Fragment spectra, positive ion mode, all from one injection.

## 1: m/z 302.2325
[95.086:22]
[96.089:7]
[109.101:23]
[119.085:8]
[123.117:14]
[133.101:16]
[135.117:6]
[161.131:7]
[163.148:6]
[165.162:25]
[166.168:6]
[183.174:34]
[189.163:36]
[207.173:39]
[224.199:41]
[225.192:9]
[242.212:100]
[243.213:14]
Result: Ion C16H32NO4+, likely [M+H]+ of C16H31NO4; structure open. Elutes at 3.4 min.
Peaks: 95.086 C7H11+; 109.101 C8H13+; 119.085 C9H11+; 123.117 C9H15+; 133.101 C10H13+; 135.117 C10H15+; 161.131 C12H17+; 163.148 C12H19+; 183.174 C12H23O+; 189.163 C14H21+; 207.173 C14H23O+ (loss of C2H9NO3); 224.199 C14H26NO+ (loss of C2H6O3); 242.212 C14H28NO2+ (loss of C2H4O2)

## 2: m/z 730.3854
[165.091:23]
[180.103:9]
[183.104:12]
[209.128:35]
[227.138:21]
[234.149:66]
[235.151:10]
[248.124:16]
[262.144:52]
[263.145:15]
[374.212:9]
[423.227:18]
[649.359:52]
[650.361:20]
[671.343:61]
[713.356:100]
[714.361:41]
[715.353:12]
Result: Ion C37H56N5O8S+, likely [M+NH4]+ of C37H52N4O8S; structure open. Elutes at 3.3 min.
Peaks: 165.091 C10H13O2+; 180.103 C10H14NO2+; 183.104 C13H13N+•; 209.128 C11H17N2O2+; 234.149 C14H20NO2+; 248.124 C9H18N3O5+; 262.144 C15H20NO3+; 671.343 C35H51N4O7S+ (loss of C2H5NO); 713.356 C37H53N4O8S+ (loss of NH3)

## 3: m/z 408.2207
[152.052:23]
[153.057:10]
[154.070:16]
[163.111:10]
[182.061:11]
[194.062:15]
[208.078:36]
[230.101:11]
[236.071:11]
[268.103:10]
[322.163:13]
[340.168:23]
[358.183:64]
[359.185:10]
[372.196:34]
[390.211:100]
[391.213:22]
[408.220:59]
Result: Ion formula C22H34NO4S+; adduct and structure open. Elutes at 3.3 min.
Peaks: 152.052 C8H10NS+; 163.111 C11H15O+; 208.078 C11H14NOS+; 322.163 C21H24NS+ (loss of CH10O4); 340.168 C18H28O4S+•; 358.183 C21H28NO2S+ (loss of CH6O2); 372.196 C22H30NO2S+ (loss of 2 H2O); 390.211 C22H32NO3S+ (loss of H2O); 408.220 precursor

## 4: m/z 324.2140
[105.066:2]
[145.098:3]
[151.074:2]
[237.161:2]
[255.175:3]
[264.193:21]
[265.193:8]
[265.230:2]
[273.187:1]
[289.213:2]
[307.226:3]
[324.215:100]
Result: Ion C16H31NNaO4+, likely [M+Na]+ of C16H31NO4; structure open. This ion alone may not settle the call. Elutes at 3.4 min.
Peaks: 151.074 C9H11O2+; 264.193 C14H27NNaO2+ (loss of C2H4O2); 324.215 precursor

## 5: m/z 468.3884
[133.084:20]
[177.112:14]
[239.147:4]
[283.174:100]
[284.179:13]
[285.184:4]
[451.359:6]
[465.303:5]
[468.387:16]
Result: Ion C24H54NO7+, likely [M+NH4]+ of C24H50O7; structure open. Class: Organooxygen compounds. Elutes at 6.4 min.
Peaks: 239.147 C10H23O6+; 283.174 C12H27O7+; 468.387 precursor
Chance of each structure for C24H50O7 [M+NH4]+: Hexaethylene glycol monododecyl ether, CCCCCCCCCCCCOCCOCCOCCOCCOCCOCCO: 0.30; CCCCCCCCCCC(C)OCCOCCOCCOCCOCCOCCO (in silico): 0.07; CC(C)CC(C)CC(CC(C)C)OCCOCCOCCOCCOCCOCCO: 0.07; not listed: 0.56

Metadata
Organism or sample type: Cyanobacteria
Mass spectrometer: maXis
Data set: Cyanobacteria Plate 32 33 34
Repository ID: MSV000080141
